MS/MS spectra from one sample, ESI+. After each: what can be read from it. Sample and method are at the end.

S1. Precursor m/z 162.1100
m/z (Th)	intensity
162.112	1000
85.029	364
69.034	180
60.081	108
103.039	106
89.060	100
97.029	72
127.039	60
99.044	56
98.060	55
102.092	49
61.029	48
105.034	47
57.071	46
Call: The ion is C7H16NO3+. (p = 0.92). It comes off at 1.9 min.
Peak formulas, by exact mass: m/z 162.112 C7H16NO3+ precursor | m/z 103.039 C4H7O3+ loss of C3H9N | m/z 102.092 C5H12NO+ loss of C2H4O2 | m/z 99.044 C5H7O2+ loss of C2H9NO | m/z 98.060 C5H8NO+ loss of C2H8O2 | m/z 89.060 C4H9O2+ loss of C3H7NO | m/z 85.029 C4H5O2+ loss of C3H11NO | m/z 69.034 C4H5O+ loss of C3H11NO2 | m/z 61.029 C2H5O2+ | m/z 60.081 C3H10N+ | m/z 57.071 C4H9+

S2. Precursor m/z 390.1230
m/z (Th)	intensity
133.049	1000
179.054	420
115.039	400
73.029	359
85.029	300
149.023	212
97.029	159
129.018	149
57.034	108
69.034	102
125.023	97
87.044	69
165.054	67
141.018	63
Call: Ion C12H24NO13+, likely [M+NH4]+ of C12H20O13; structure open. Class: Organooxygen compounds. (p = 0.99). It comes off at 1.8 min.
Ranked candidates for C12H20O13 [M+NH4]+: O=CC(O)C(O)C(O)C(O)C(=O)OC(C(=O)O)C(O)C(O)C(O)CO, p=0.07 | O=CC(OC(=O)C(O)C(O)C(O)C(O)CO)C(O)C(O)C(O)C(=O)O, p=0.03 | none of these, p=0.90
Peak formulas, by exact mass: m/z 179.054 C6H11O6+ | m/z 165.054 C9H9O3+ | m/z 149.023 C8H5O3+ | m/z 141.018 C6H5O4+ | m/z 133.049 C5H9O4+ | m/z 129.018 C5H5O4+ | m/z 125.023 C6H5O3+ | m/z 115.039 C5H7O3+ | m/z 97.029 C5H5O2+ | m/z 87.044 C4H7O2+ | m/z 85.029 C4H5O2+ | m/z 73.029 C3H5O2+ | m/z 69.034 C4H5O+ | m/z 57.034 C3H5O+

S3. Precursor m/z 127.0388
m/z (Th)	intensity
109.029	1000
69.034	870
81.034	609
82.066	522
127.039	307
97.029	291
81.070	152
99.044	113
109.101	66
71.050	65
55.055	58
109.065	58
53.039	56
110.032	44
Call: The ion is C6H7O3+. (p = 0.98). It comes off at 1.9 min.
Peak formulas, by exact mass: m/z 127.039 C6H7O3+ precursor | m/z 109.029 C6H5O2+ loss of H2O | m/z 99.044 C5H7O2+ loss of CO | m/z 97.029 C5H5O2+ loss of CH2O | m/z 81.034 C5H5O+ loss of CH2O2 | m/z 71.050 C4H7O+ loss of C2O2 | m/z 69.034 C4H5O+ loss of C2H2O2 | m/z 55.055 C4H7+ loss of C2O3 | m/z 53.039 C4H5+ loss of C2H2O3

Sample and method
The study covers: Bacteria, Fungi
Instrument: Q Exactive Plus
Setting: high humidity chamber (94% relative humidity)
Material: building material coupon swab
Project: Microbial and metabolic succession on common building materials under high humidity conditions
